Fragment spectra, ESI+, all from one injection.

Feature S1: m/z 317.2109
**++++ > 50 %** 81.0705 [C6H9+], 93.0704 [C7H9+], 95.0860 [C7H11+], 105.0703 [C8H9+], 107.0860 [C8H11+], 109.1016 [C8H13+], 121.1015 [C9H13+ (loss of C11H16O3)], 123.1171 [C9H15+ (loss of C11H14O3)], 145.1014 [C11H13+ (loss of C9H16O3)], 299.1647, 299.2012 [C20H27O2+ (loss of H2O)], 317.2116 [precursor]
**+++ 15–50 %** 119.0860 [C9H11+ (loss of C11H18O3)], 131.0859 [C10H11+ (loss of C10H18O3)], 133.1013 [C10H13+ (loss of C10H16O3)], 171.1167 [C13H15+ (loss of C7H14O3)], 173.1327 [C13H17+ (loss of C7H12O3)], 197.1322 [C15H17+ (loss of C5H12O3)]
What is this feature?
The ion is C20H29O3+. Elutes at 7.6 min.

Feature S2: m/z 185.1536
**++++ > 50 %** 109.1015 [C8H13+ (loss of C3H8O2)], 185.1534 [precursor]
**+++ 15–50 %** 81.0705 [C6H9+ (loss of C5H12O2)], 84.9603, 85.0653 [C5H9O+ (loss of C6H12O)], 93.0704 [C7H9+ (loss of C4H12O2)], 107.0859 [C8H11+ (loss of C3H10O2)], 121.1015 [C9H13+ (loss of C2H8O2)], 149.1325 [C11H17+ (loss of 2 H2O)]
**++ 4–15 %** 79.0549 [C6H7+ (loss of C5H14O2)], 83.0862 [C6H11+ (loss of C5H10O2)], 95.0860 [C7H11+ (loss of C4H10O2)], 97.1016 [C7H13+ (loss of C4H8O2)], 102.9707, 111.0808 [C7H11O+ (loss of C4H10O)], 123.1170 [C9H15+ (loss of C2H6O2)], 143.9968, 162.0073
Which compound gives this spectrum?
C11H21O2+; most likely C11H20O2 as [M+H]+. No structure assigned. Elutes at 7.6 min.

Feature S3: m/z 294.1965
**++++ > 50 %** 294.1969 [precursor]
**+++ 15–50 %** 119.0606 [C7H7N2+ (loss of C12H17N)], 212.1183 [C13H14N3+ (loss of C6H10)]
**++ 4–15 %** 94.0657 [C6H8N+], 100.1126 [C6H14N+ (loss of C13H10N2)], 195.0921 [C13H11N2+ (loss of C6H13N)]
**+ ≤ 4 %** 111.1174 [C8H15+ (loss of C11H9N3)], 112.1204, 119.0856 [C9H11+ (loss of C10H13N3)], 139.0214, 140.0245, 196.0877 [C12H10N3+ (loss of C7H14)], 231.1376, 252.2334, 259.1323, 271.1209, 276.1653, 277.1440
Which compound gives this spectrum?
C19H24N3+; most likely C19H23N3 as [M+H]+. No structure assigned. Class: Benzene and substituted derivatives. Elutes at 7.6 min.
Chance of each structure for C19H23N3 [M+H]+: 30% 2-cyclohexyl-1,3-diphenylguanidine, c1ccc(NC(=NC2CCCCC2)Nc2ccccc2)cc1; 70% none of these

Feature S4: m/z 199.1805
**++++ > 50 %** 143.1180 [C7H15N2O+ (loss of C4H8)], 199.1804 [precursor]
**++ 4–15 %** 81.0704 [C6H9+ (loss of C5H14N2O)], 83.0860 [C6H11+ (loss of C5H12N2O)], 93.0704 [C7H9+ (loss of C4H14N2O)], 95.0859 [C7H11+ (loss of C4H12N2O)], 100.1126 [C6H14N+ (loss of C5H9NO)], 107.0857 [C8H11+ (loss of C3H12N2O)], 121.1015 [C9H13+ (loss of C2H10N2O)], 141.1385 [C8H17N2+ (loss of C3H6O)], 143.0856, 157.1011, 170.1776, 171.1164, 182.1536 [C11H20NO+ (loss of NH3)]
**+ ≤ 4 %** 106.9922, 123.0807, 125.0028
What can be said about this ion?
C11H23N2O+; most likely C11H22N2O as [M+H]+. No structure assigned. Elutes at 7.7 min.

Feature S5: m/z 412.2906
**++++ > 50 %** 87.0446 [C4H7O2+], 117.0913 [C6H13O2+]
**+++ 15–50 %** 145.0859 [C7H13O3+], 175.1330 [C9H19O3+]
**++ 4–15 %** 81.0704 [C6H9+], 107.0859 [C8H11+], 115.0756 [C6H11O2+], 119.0856 [C9H11+], 121.1015 [C9H13+], 145.1011 [C11H13+], 159.1168 [C12H15+], 163.1115 [C11H15O+], 213.1645 [C16H21+ (loss of C3H21NO8)], 233.1753 [C12H25O4+ (loss of C7H17NO4)], 331.1899, 359.1855, 377.1954, 395.2618
What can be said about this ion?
C19H42NO8+; most likely C19H38O8 as [M+NH4]+. No structure assigned. Elutes at 7.7 min.
Chance of each structure for C19H38O8 [M+NH4]+: 14% CC(O)COC(C)COC(C)COC(C)COC(C)COC(C)COC=O (in silico); 6% CC(COC(C)COC(C)COC(C)COC(C)COC(C)CO)OC=O (in silico); 80% none of these

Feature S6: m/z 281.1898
**++++ > 50 %** 211.1119 [C15H15O+ (loss of C5H10)], 281.1912 [precursor]
**+++ 15–50 %** 123.0806 [C8H11O+ (loss of C12H14)], 177.1277 [C12H17O+ (loss of C8H8)], 223.1121 [C16H15O+ (loss of C4H10)], 263.1613, 266.1674 [C19H22O+•]
**++ 4–15 %** 81.0706 [C6H9+], 95.0860 [C7H11+ (loss of C13H14O)], 107.0859 [C8H11+ (loss of C12H14O)], 109.1016 [C8H13+ (loss of C12H12O)], 119.0857 [C9H11+ (loss of C11H14O)], 121.1015 [C9H13+ (loss of C11H12O)], 123.1169 [C9H15+ (loss of C11H10O)], 133.1015 [C10H13+ (loss of C10H12O)], 159.1176 [C12H15+ (loss of C8H10O)], 183.1171 [C14H15+ (loss of C6H10O)], 245.1536
Which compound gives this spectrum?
The ion is C20H25O+. Elutes at 7.7 min.

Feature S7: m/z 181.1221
**++++ > 50 %** 181.1222 [precursor]
**+++ 15–50 %** 135.1169 [C10H15+ (loss of CH2O2)], 163.1117 [C11H15O+ (loss of H2O)]
**++ 4–15 %** 93.0704 [C7H9+ (loss of C4H8O2)], 95.0860 [C7H11+ (loss of C4H6O2)], 107.0859 [C8H11+ (loss of C3H6O2)], 121.1014 [C9H13+ (loss of C2H4O2)], 145.1012 [C11H13+ (loss of 2 H2O)]
**+ ≤ 4 %** 81.0705 [C6H9+ (loss of C5H8O2)], 95.0496, 119.0856 [C9H11+ (loss of C2H6O2)], 121.0652 [C8H9O+ (loss of C3H8O)], 123.0806 [C8H11O+ (loss of C3H6O)], 125.0599 [C7H9O2+ (loss of C4H8)], 139.0390, 139.0753 [C8H11O2+ (loss of C3H6)], 149.0963, 153.1276 [C10H17O+ (loss of CO)]
Annotation?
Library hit: Dihydroactinidiolide; C11H16O2; [M+H]+; CC1(C)CCCC2(C)OC(=O)C=C12. (Organoheterocyclic compounds / Benzofurans). Elutes at 7.8 min.

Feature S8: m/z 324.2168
**++++ > 50 %** 109.0653 [C7H9O+], 109.1015 [C8H13+], 151.0755 [C9H11O2+ (loss of C9H19NO2)]
**+++ 15–50 %** 271.1702 [C18H23O2+ (loss of 2 H2O + NH3)], 289.1436, 289.1802 [C18H25O3+ (loss of H2O + NH3)], 301.0597, 307.1544, 307.1906 [C18H27O4+ (loss of NH3)]
**++ 4–15 %** 81.0705 [C6H9+], 95.0861 [C7H11+], 107.0860 [C8H11+], 119.0860 [C9H11+], 145.1015 [C11H13+ (loss of C7H17NO4)], 243.1372, 243.1751 [C17H23O+ (loss of CH7NO3)], 251.0472, 261.1480 [C16H21O3+ (loss of C2H9NO)]
Annotation?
C18H30NO4+; most likely C18H26O4 as [M+NH4]+. No structure assigned. Elutes at 7.9 min.

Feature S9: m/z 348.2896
**++++ > 50 %** 145.0648 [C10H9O+], 330.2792 [C22H36NO+ (loss of H2O)], 348.2892 [precursor]
**+++ 15–50 %** 146.0681, 313.1793
**++ 4–15 %** 81.0703 [C6H9+], 91.0545 [C7H7+], 95.0859 [C7H11+], 107.0857 [C8H11+], 121.1015 [C9H13+], 133.1013 [C10H13+], 147.0805 [C10H11O+], 158.0678, 228.1473, 313.1430, 330.1741, 331.1533, 331.1902
Which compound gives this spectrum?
The ion is C22H38NO2+. Elutes at 7.9 min.

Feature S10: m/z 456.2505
**++++ > 50 %** 184.0524, 202.0629 [C8H13NO3P+], 406.2145 [C22H33NO4P+ (loss of CH6O2)]
**+++ 15–50 %** 93.0704 [C7H9+], 121.0650 [C8H9O+], 121.1014 [C9H13+], 149.0598 [C9H9O2+], 185.0365 [C8H10O3P+], 187.1483 [C14H19+], 205.1588 [C14H21O+], 424.2248 [C22H35NO5P+ (loss of CH4O)]
**++ 4–15 %** 79.0548 [C6H7+], 95.0860 [C7H11+], 107.0859 [C8H11+], 109.1015 [C8H13+], 131.0493 [C9H7O+], 148.0757 [C9H10NO+], 166.0418
Annotation?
Ion C23H39NO6P+; neutral C23H38NO6P, RDBE 6; structure open. Elutes at 8.0 min.

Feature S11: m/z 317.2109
**++++ > 50 %** 299.2003 [C20H27O2+ (loss of H2O)], 317.2112 [precursor]
**+++ 15–50 %** 95.0861 [C7H11+], 107.0860 [C8H11+], 109.1016 [C8H13+], 119.0858 [C9H11+ (loss of C11H18O3)], 121.1016 [C9H13+ (loss of C11H16O3)], 133.1011 [C10H13+ (loss of C10H16O3)], 145.1013 [C11H13+ (loss of C9H16O3)], 149.0961 [C10H13O+ (loss of C10H16O2)], 157.1012 [C12H13+ (loss of C8H16O3)], 172.1335, 189.1275 [C13H17O+ (loss of C7H12O2)], 201.1278 [C14H17O+ (loss of C6H12O2)], 215.1431 [C15H19O+ (loss of C5H10O2)], 221.1329 [C17H17+ (loss of C3H12O3)], 257.1902 [C18H25O+ (loss of C2H4O2)], 281.1898 [C20H25O+ (loss of 2 H2O)]
Best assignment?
The ion is C20H29O3+. Elutes at 8.0 min.

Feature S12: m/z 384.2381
**++++ > 50 %** 89.0603 [C4H9O2+]
**+++ 15–50 %** 85.1018 [C6H13+], 133.0860 [C6H13O3+], 367.2693
**++ 4–15 %** 107.0859 [C8H11+], 129.1275 [C8H17O+], 139.0756 [C8H11O2+], 173.1537 [C10H21O2+], 177.1118 [C8H17O4+], 217.1799 [C12H25O3+ (loss of C8H9NO3)], 283.1757, 285.1850 [C19H25O2+ (loss of CH9NO4)], 303.1954 [C19H27O3+ (loss of CH7NO3)], 313.1795 [C20H25O3+ (loss of H9NO3)], 331.1898, 349.2009 [C20H29O5+ (loss of H2O + NH3)], 367.2126 [C20H31O6+ (loss of NH3)]
**+ ≤ 4 %** 117.0912
What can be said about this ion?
C20H34NO6+; most likely C20H30O6 as [M+NH4]+. No structure assigned. Elutes at 8.0 min.

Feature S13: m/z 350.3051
**++++ > 50 %** 332.2946 [C22H38NO+ (loss of H2O)], 350.3052 [precursor]
**+++ 15–50 %** 101.0601 [C5H9O2+]
**++ 4–15 %** 91.0547 [C7H7+], 93.0703 [C7H9+], 95.0859 [C7H11+], 111.0444 [C6H7O2+], 129.0548, 147.0651, 215.1274, 247.1177, 315.1832
**+ ≤ 4 %** 81.0705 [C6H9+], 105.0703 [C8H9+], 107.0858 [C8H11+], 115.0756 [C6H11O2+], 119.0855 [C9H11+], 333.1697
Annotation?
C22H40NO2+; most likely C22H39NO2 as [M+H]+. No structure assigned. Elutes at 8.0 min.
Chance of each structure for C22H39NO2 [M+H]+: 30% CCCCCC(O)C=CC1C(O)CC2C=C(CCCCCNC)CC21; 11% CCCCCC(O)C=CC1C(O)CC2CC(=CCCCN(C)C)CC21; 8% CCCCCC(O)C=CC1C(O)CC2CC(=CCCCCCN)CC21; 5% CCCCC(C)CC(O)C=CC1C(O)CC2C=C(CCCCN)CC21; 4% CCCCC(O)C=CC1C(O)CC2C=C(CCCCCN(C)C)CC21; 42% none of these

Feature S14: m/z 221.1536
**++++ > 50 %** 90.9772, 107.0858 [C8H11+ (loss of C6H10O2)], 119.0857 [C9H11+ (loss of C5H10O2)], 123.0807 [C8H11O+ (loss of C6H10O)], 161.0962 [C11H13O+ (loss of C3H8O)], 161.1324 [C12H17+ (loss of C2H4O2)], 175.1481 [C13H19+ (loss of CH2O2)], 185.1327 [C14H17+ (loss of 2 H2O)], 203.1429 [C14H19O+ (loss of H2O)], 221.1533 [precursor]
**+++ 15–50 %** 81.0704 [C6H9+ (loss of C8H12O2)], 95.0861 [C7H11+ (loss of C7H10O2)], 105.0703 [C8H9+ (loss of C6H12O2)], 121.1013 [C9H13+ (loss of C5H8O2)], 133.1014 [C10H13+ (loss of C4H8O2)], 145.1013 [C11H13+ (loss of C3H8O2)], 147.1169 [C11H15+ (loss of C3H6O2)], 179.1427 [C12H19O+ (loss of C2H2O)]
Identity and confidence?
The ion is C14H21O2+. Elutes at 8.1 min.

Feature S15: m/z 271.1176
**++++ > 50 %** 239.0914 [C12H15O5+ (loss of CH4O)]
**+++ 15–50 %** 161.0597 [C10H9O2+ (loss of C3H10O4)]
**++ 4–15 %** 105.0703 [C8H9+ (loss of C5H10O6)], 123.0805 [C8H11O+ (loss of C5H8O5)], 133.0649 [C9H9O+ (loss of C4H10O5)], 151.0754 [C9H11O2+ (loss of C4H8O4)], 179.0703 [C10H11O3+ (loss of C3H8O3)], 271.1177 [precursor]
**+ ≤ 4 %** 81.0705, 83.0862, 95.0859, 109.1013, 131.0341, 169.0854
What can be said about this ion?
C13H19O6+; most likely C13H18O6 as [M+H]+. No structure assigned. Elutes at 8.2 min.

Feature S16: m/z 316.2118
**++++ > 50 %** 121.1015 [C9H13+ (loss of C7H17NO5)], 123.0807 [C8H11O+ (loss of C8H19NO4)], 139.1118 [C9H15O+ (loss of C7H15NO4)], 163.1118 [C11H15O+ (loss of C5H15NO4)], 181.1224 [C11H17O2+ (loss of C5H13NO3)]
**+++ 15–50 %** 93.0704 [C7H9+], 95.0861 [C7H11+], 97.0653 [C6H9O+], 107.0861 [C8H11+], 111.0808 [C7H11O+], 135.1170 [C10H15+ (loss of C6H15NO5)], 145.1012 [C11H13+ (loss of C5H17NO5)]
**++ 4–15 %** 109.0654 [C7H9O+], 109.1017 [C8H13+], 113.0601 [C6H9O2+], 125.0962 [C8H13O+ (loss of C8H17NO4)], 127.0754 [C7H11O2+ (loss of C9H19NO3)], 141.0914 [C8H13O2+ (loss of C8H17NO3)]
Best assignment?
C16H30NO5+; most likely C16H26O5 as [M+NH4]+. No structure assigned. Elutes at 8.2 min.

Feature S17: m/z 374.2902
**++++ > 50 %** 85.0290 [C4H5O2+], 374.2901 [precursor]
**+++ 15–50 %** 283.1902
**++ 4–15 %** 163.1482 [C12H19+], 181.1590 [C12H21O+ (loss of C8H19NO4)]
**+ ≤ 4 %** 81.0705, 95.0861, 107.0858, 121.1016, 144.1020, 157.0499
Best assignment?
acylcarnitine; CAR 13:0;O; C20H39NO5; [M+H]+. Elutes at 8.3 min.

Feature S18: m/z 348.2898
**++++ > 50 %** 330.2793 [C22H36NO+ (loss of H2O)], 348.2894 [precursor]
**++ 4–15 %** 81.0705 [C6H9+], 91.0547 [C7H7+], 93.0706 [C7H9+], 95.0859 [C7H11+], 97.0652 [C6H9O+], 105.0701 [C8H9+], 107.0857 [C8H11+], 109.1018 [C8H13+], 119.0856 [C9H11+], 130.0861 [C6H12NO2+], 133.1014 [C10H13+], 155.1068 [C9H15O2+ (loss of C13H23N)], 173.1173, 253.1434, 313.1799, 331.1898
Identity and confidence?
The ion is C22H38NO2+. Elutes at 8.3 min.

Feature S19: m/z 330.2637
**++++ > 50 %** 85.0290 [C4H5O2+], 330.2636 [precursor]
**++ 4–15 %** 85.0654 [C5H9O+], 95.0860 [C7H11+], 107.0859 [C8H11+], 109.1016 [C8H13+], 121.1014 [C9H13+], 249.1850 [C16H25O2+ (loss of C2H11NO2)], 271.1906 [C15H27O4+ (loss of C3H9N)], 277.1793, 295.1905
**+ ≤ 4 %** 81.0705, 97.0652, 101.0601, 125.0964, 144.1020, 259.1693, 313.2021
Annotation?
[M+H]+ of CAR 11:0, C18H35NO4 (rule-based lipid annotation). Elutes at 8.4 min.

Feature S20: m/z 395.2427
**++++ > 50 %** 107.0860 [C8H11+], 109.1016 [C8H13+], 137.0960 [C9H13O+], 145.1010 [C11H13+], 147.1167 [C11H15+], 163.1117 [C11H15O+], 213.1638 [C16H21+ (loss of C6H14O6)], 271.2052 [C19H27O+ (loss of C3H8O5)], 285.0092, 299.2011 [C20H27O2+ (loss of C2H8O4)], 395.2424 [precursor]
**+++ 15–50 %** 95.0862 [C7H11+], 119.0858 [C9H11+], 121.1012 [C9H13+], 159.1171 [C12H15+], 211.1477 [C16H19+ (loss of C6H16O6)], 239.1435, 317.2121 [C20H29O3+ (loss of C2H6O3)]
Annotation?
C22H35O6+; most likely C22H34O6 as [M+H]+. No structure assigned. Elutes at 8.4 min.

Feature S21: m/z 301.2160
**++++ > 50 %** 97.1017 [C7H13+], 125.0963 [C8H13O+ (loss of C12H16O)], 159.1169 [C12H15+ (loss of C8H14O2)], 185.1325 [C14H17+ (loss of C6H12O2)], 301.2160 [precursor]
**+++ 15–50 %** 81.0706 [C6H9+], 95.0860 [C7H11+], 105.0701 [C8H9+ (loss of C12H20O2)], 107.0859 [C8H11+ (loss of C12H18O2)], 109.1017 [C8H13+ (loss of C12H16O2)], 121.1012 [C9H13+ (loss of C11H16O2)], 123.0806 [C8H11O+ (loss of C12H18O)], 133.1013 [C10H13+ (loss of C10H16O2)], 143.1068 [C8H15O2+ (loss of C12H14)], 145.1011 [C11H13+ (loss of C9H16O2)], 157.1012 [C12H13+ (loss of C8H16O2)], 171.1166 [C13H15+ (loss of C7H14O2)], 283.2055 [C20H27O+ (loss of H2O)]
What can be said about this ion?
The ion is C20H29O2+. Elutes at 8.4 min.

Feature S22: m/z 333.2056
**++++ > 50 %** 333.2057 [precursor]
**+++ 15–50 %** 81.0704 [C6H9+], 93.0706 [C7H9+], 95.0859 [C7H11+], 105.0704 [C8H9+], 107.0860 [C8H11+], 109.1017 [C8H13+], 119.0859 [C9H11+], 121.1010 [C9H13+], 123.0808 [C8H11O+], 133.1013 [C10H13+], 145.1013 [C11H13+ (loss of C9H16O4)], 159.1170 [C12H15+ (loss of C8H14O4)], 171.1166 [C13H15+ (loss of C7H14O4)], 269.1906 [C19H25O+ (loss of CH2O2 + H2O)], 287.2009 [C19H27O2+ (loss of CH2O2)], 297.1849 [C20H25O2+ (loss of 2 H2O)], 315.1962 [C20H27O3+ (loss of H2O)]
What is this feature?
The ion is C20H29O4+. Elutes at 8.4 min.

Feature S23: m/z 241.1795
**++++ > 50 %** 95.0860 [C7H11+ (loss of C7H14O3)], 163.1481 [C12H19+ (loss of C2H6O3)], 177.1638 [C13H21+ (loss of CH2O2 + H2O)], 205.1587 [C14H21O+ (loss of 2 H2O)], 223.1692 [C14H23O2+ (loss of H2O)]
**+++ 15–50 %** 81.0704 [C6H9+ (loss of C8H16O3)], 85.0654, 93.0704 [C7H9+ (loss of C7H16O3)], 107.0859 [C8H11+ (loss of C6H14O3)], 109.1015 [C8H13+ (loss of C6H12O3)], 111.0808 [C7H11O+ (loss of C7H14O2)], 121.1014 [C9H13+ (loss of C5H12O3)], 123.1171 [C9H15+ (loss of C5H10O3)], 135.1169 [C10H15+ (loss of C4H10O3)], 147.1168 [C11H15+ (loss of C3H10O3)], 161.1324 [C12H17+ (loss of C2H8O3)], 165.1274 [C11H17O+ (loss of C3H8O2)], 187.1481 [C14H19+ (loss of 3 H2O)]
What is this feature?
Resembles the [M+H-H2O]+ spectrum of 5,9-dimethyltetracyclo[11.2.1.0,.0,]hexadecane-5,14-dicarboxylic acid (CC1(C(=O)O)CCCC2(C)C3CCC4CC3(CCC12)CC4C(=O)O, m/z 317.2111); the precursor differs by -C6H4. Ion formula C14H25O3+. The formula is firmer than the structure. Elutes at 8.4 min.

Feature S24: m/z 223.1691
**++++ > 50 %** 95.0860 [C7H11+ (loss of C7H12O2)], 107.0859 [C8H11+ (loss of C6H12O2)], 147.1169 [C11H15+ (loss of C3H8O2)], 163.1481 [C12H19+ (loss of C2H4O2)], 205.1587 [C14H21O+ (loss of H2O)], 223.1682 [precursor]
**+++ 15–50 %** 85.0653 [C5H9O+ (loss of C9H14O)], 93.0704 [C7H9+ (loss of C7H14O2)], 111.0808 [C7H11O+ (loss of C7H12O)], 119.0858 [C9H11+ (loss of C5H12O2)], 121.1014 [C9H13+ (loss of C5H10O2)], 135.1169 [C10H15+ (loss of C4H8O2)], 137.0962 [C9H13O+ (loss of C5H10O)], 145.1012 [C11H13+ (loss of C3H10O2)], 161.1326 [C12H17+ (loss of C2H6O2)], 163.1118 [C11H15O+ (loss of C3H8O)], 165.1273, 187.1484 [C14H19+ (loss of 2 H2O)]
Which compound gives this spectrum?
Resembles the [M+H-H2O]+ spectrum of 5-hydroxyculmorin (CC1(C)C(O)CCC2(C)C3C(O)CC2(C)C(O)C31, m/z 237.1849); the precursor differs by -CH2. That gives C14H23O2+. The link is tentative. Possibly an in-source product of S23. Elutes at 8.5 min.

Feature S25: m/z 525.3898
**++++ > 50 %** 426.3007 [C27H40NO3+ (loss of C2H13NO3)]
**+++ 15–50 %** 90.0556 [C3H8NO2+], 319.2411, 337.2526, 444.3102
**++ 4–15 %** 109.1016 [C8H13+], 145.1015 [C11H13+], 159.1173 [C12H15+], 172.0973 [C8H14NO3+], 209.1327 [C16H17+], 213.1642 [C16H21+], 227.1440 [C16H19O+], 227.1794 [C17H23+], 255.1740 [C18H23O+], 462.3211 [C27H44NO5+ (loss of C2H9NO)], 480.3335 [C27H46NO6+ (loss of C2H7N)]
**+ ≤ 4 %** 157.1024, 241.1967
Which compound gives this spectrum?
C29H53N2O6+; most likely C29H49NO6 as [M+NH4]+. No structure assigned. Class: Steroids and steroid derivatives. Elutes at 8.5 min.

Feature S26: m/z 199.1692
**++++ > 50 %** 81.0705 [C6H9+ (loss of C6H14O2)], 107.0859 [C8H11+ (loss of C4H12O2)], 123.1171 [C9H15+ (loss of C3H8O2)], 163.1481 [C12H19+ (loss of 2 H2O)]
**+++ 15–50 %** 83.0861 [C6H11+ (loss of C6H12O2)], 93.0704 [C7H9+ (loss of C5H14O2)], 95.0860 [C7H11+ (loss of C5H12O2)], 121.1014 [C9H13+ (loss of C3H10O2)], 199.1691 [precursor]
**++ 4–15 %** 79.0548 [C6H7+ (loss of C6H16O2)], 85.0653 [C5H9O+ (loss of C7H14O)], 97.1016 [C7H13+ (loss of C5H10O2)], 99.0808 [C6H11O+ (loss of C6H12O)], 109.1016 [C8H13+ (loss of C4H10O2)], 125.0964 [C8H13O+ (loss of C4H10O)], 135.1170 [C10H15+ (loss of C2H8O2)], 137.1325 [C10H17+ (loss of C2H6O2)], 141.1273 [C9H17O+ (loss of C3H6O)]
What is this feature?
The ion is C12H23O2+. Elutes at 8.5 min.

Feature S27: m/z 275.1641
**++++ > 50 %** 275.1640 [precursor]
**+++ 15–50 %** 81.0705 [C6H9+ (loss of C11H14O3)], 95.0862 [C7H11+ (loss of C10H12O3)], 101.0601 [C5H9O2+ (loss of C12H14O)], 105.0704 [C8H9+ (loss of C9H14O3)], 107.0858 [C8H11+ (loss of C9H12O3)], 111.0447 [C6H7O2+ (loss of C11H16O)], 119.0858 [C9H11+ (loss of C8H12O3)], 129.0547 [C6H9O3+ (loss of C11H14)], 145.1010 [C11H13+ (loss of C6H10O3)], 157.1006 [C12H13+ (loss of C5H10O3)], 159.1171 [C12H15+ (loss of C5H8O3)], 197.1323 [C15H17+ (loss of C2H6O3)], 211.1482 [C16H19+ (loss of CH2O2 + H2O)], 215.1429 [C15H19O+ (loss of C2H4O2)], 217.1584 [C15H21O+ (loss of C2H2O2)], 229.1588 [C16H21O+ (loss of CH2O2)], 257.1532 [C17H21O2+ (loss of H2O)]
What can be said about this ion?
The ion is C17H23O3+. Elutes at 8.5 min.

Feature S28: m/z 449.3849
**++++ > 50 %** 225.1962 [C13H25N2O+]
**++ 4–15 %** 95.0860 [C7H11+], 100.1126 [C6H14N+]
**+ ≤ 4 %** 83.0861, 85.0653, 93.0704, 109.0655, 119.0861, 133.1014, 137.0966, 149.0969, 157.1006, 159.1166, 191.1065, 235.2858, 311.8857, 367.2326, 431.2464
What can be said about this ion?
The ion is C26H49N4O2+. Elutes at 8.5 min.

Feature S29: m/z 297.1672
**++++ > 50 %** 297.1672 [precursor]
**+++ 15–50 %** 109.1016 [C8H13+ (loss of C6H13NaO5)], 135.1170 [C10H15+ (loss of C4H11NaO5)], 145.1012 [C11H13+ (loss of C3H13NaO5)], 175.1482 [C13H19+ (loss of CH7NaO5)], 261.1849, 279.1956
**++ 4–15 %** 81.0705 [C6H9+], 95.0860 [C7H11+], 105.0703 [C8H9+ (loss of C6H17NaO5)], 107.0859 [C8H11+ (loss of C6H15NaO5)], 119.0859 [C9H11+ (loss of C5H15NaO5)], 121.1014 [C9H13+ (loss of C5H13NaO5)], 133.1013 [C10H13+ (loss of C4H13NaO5)], 161.1326 [C12H17+ (loss of C2H9NaO5)], 173.1325 [C13H17+ (loss of CH9NaO5)], 215.1796, 233.1900
Best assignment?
C14H26NaO5+; most likely C14H26O5 as [M+Na]+. No structure assigned. This ion alone may not settle the call. Elutes at 8.6 min.

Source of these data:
Source given for the study: environmental samples
Acquired on: Q Exactive
Preparation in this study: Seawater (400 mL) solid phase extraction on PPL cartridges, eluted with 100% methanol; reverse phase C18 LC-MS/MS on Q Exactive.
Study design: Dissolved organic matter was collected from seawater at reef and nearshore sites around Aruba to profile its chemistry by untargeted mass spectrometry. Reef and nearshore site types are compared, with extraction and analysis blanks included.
Material: seawater dissolved organic matter
Setting: nearshore
Method: C18 reverse phase, Q Exactive
Depth (m): 10
Extract: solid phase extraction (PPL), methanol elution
Title: DOM samples from Aruba 2019
